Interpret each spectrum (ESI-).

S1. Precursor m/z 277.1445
strong (>30%): 233.1548 [C15H21O2-] 277.1450 [precursor]
medium (5-30%): 249.1134 [C14H17O4-]
weak (<5%): 191.1441 [C13H19O-] 202.0788
Result: Ion C16H21O4-, likely [M-H]- of C16H22O4; structure open. Estimated probability 0.99.
Possible structures for C16H22O4 [M-H]- (probability): 3-heptyl-6,8-dihydroxy-3,4-dihydroisochromen-1-one, CCCCCCCC1Cc2cc(O)cc(O)c2C(=O)O1 0.10; O=C1CCCCCCCCCCc2cc(O)c1c(=O)o2 0.07; not listed 0.83

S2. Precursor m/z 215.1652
strong (>30%): 169.1598 [C11H21O-] 215.1653 [precursor]
medium (5-30%): 167.1439 [C11H19O-] 202.0788
Result: The ion is C12H23O3-. Estimated probability 1.00.

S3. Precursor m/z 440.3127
strong (>30%): 440.3132 [precursor]
medium (5-30%): 130.0875 [C6H12NO2-] 170.1550 [C10H20NO-] 242.1875 [C12H24N3O2-]
weak (<5%): 185.1658 [C10H21N2O-] 202.0788 229.1556 [C11H21N2O3-]
Result: Precursor ion composition C23H42N3O5-; no structure assigned.

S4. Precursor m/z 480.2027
strong (>30%): 421.1892 [C25H27NO5-•] 436.2130 [C26H30NO5-] 480.2029 [precursor]
medium (5-30%): 175.0763 [C11H11O2-] 202.0788 351.1109 [C20H17NO5-•] 366.1346 [C21H20NO5-]
Result: The ion is C27H30NO7-. Estimated probability 0.98.

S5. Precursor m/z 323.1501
strong (>30%): 323.1503 [precursor]
medium (5-30%): 246.1262 [C15H18O3-•] 261.1494 [C16H21O3-] 305.1395 [C17H21O5-]
weak (<5%): 202.0788 249.1494 [C15H21O3-]
Result: The ion is C17H23O6-. Estimated probability 1.00.

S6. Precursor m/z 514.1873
strong (>30%): 351.1109 [C20H17NO5-•] 366.1344 [C21H20NO5-] 470.1971 [C29H28NO5-] 514.1854 [precursor]
medium (5-30%): 61.9884 175.0274 202.0788 265.0590 [C12H11NO6-•]
Result: The ion is C30H28NO7-. Estimated probability 0.97.

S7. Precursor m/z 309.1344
strong (>30%): 219.1389 [C14H19O2-] 247.1337 [C15H19O3-] 309.1342 [precursor]
medium (5-30%): 202.0788 207.1387 [C13H19O2-] 235.1340 [C14H19O3-] 263.1287 [C15H19O4-] 291.1237 [C16H19O5-]
Result: The ion is C16H21O6-. Estimated probability 1.00.

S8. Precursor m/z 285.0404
strong (>30%): 285.0405 [precursor]
medium (5-30%): 202.0788 241.0508 [C14H9O4-] 257.0456 [C14H9O5-]
Result: The ion is C15H9O6-. Class: Anthracenes. Estimated probability 1.00.

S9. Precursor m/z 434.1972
strong (>30%): 365.1266 [C21H19NO5-•] 434.1967 [precursor]
medium (5-30%): 306.1136 [C19H16NO3-] 350.1028 [C20H16NO5-] 364.1188 [C21H18NO5-] 376.1181 [C22H18NO5-]
Result: The ion is C26H28NO5-. Estimated probability 0.98.

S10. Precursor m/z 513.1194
strong (>30%): 345.0766 [C21H13O5-] 374.0792 [C22H14O6-•] 495.1084 [C29H19O8-] 513.1191 [precursor]
medium (5-30%): 109.0295 [C6H5O2-] 139.0400 [C7H7O3-] 202.0788 255.0660 [C15H11O4-] 319.0609 [C19H11O5-] 329.0819 [C21H13O4-] 334.0845 [C20H14O5-•] 357.0769 [C22H13O5-] 373.0713 [C22H13O6-] 390.0747 [C22H14O7-•]
Result: Precursor ion composition C29H21O9-; no structure assigned.

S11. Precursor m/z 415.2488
strong (>30%): 150.0687 [C9H10O2-•] 194.0585 [C10H10O4-•] 415.2491 [precursor]
medium (5-30%): 202.0788 371.2593 [C24H35O3-]
Result: Ion C25H35O5-, likely [M-H]- of C25H36O5; structure open. Class: Prenol lipids. Estimated probability 0.98.
Possible structures for C25H36O5 [M-H]- (probability): CC(=CCC1(C)C(=O)C(C)=C(O)C(C(=O)O)=C1C)CCC=C(C)CCC1OC1(C)C 0.21; COC(=O)C1=C(C)C(C)(CC=C(C)CCC=C(C)CCC2OC2(C)C)C(=O)C=C1O 0.04; CC1=C2OC3(CC2(C)C(C)=C(C(=O)O)C1=O)C(C)CCC1C(C)(C)C(O)CCC13C 0.03; not listed 0.72

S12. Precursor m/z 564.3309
strong (>30%): 279.2330 [C18H31O2-] 504.3099 [C25H47NO7P-] 564.3306 [precursor]
weak (<5%): 280.2363 505.3168
Result: LPC 18:2, C26H50NO7P, [M+HCOO]-; lysophosphatidylcholine by its class-specific fragments.
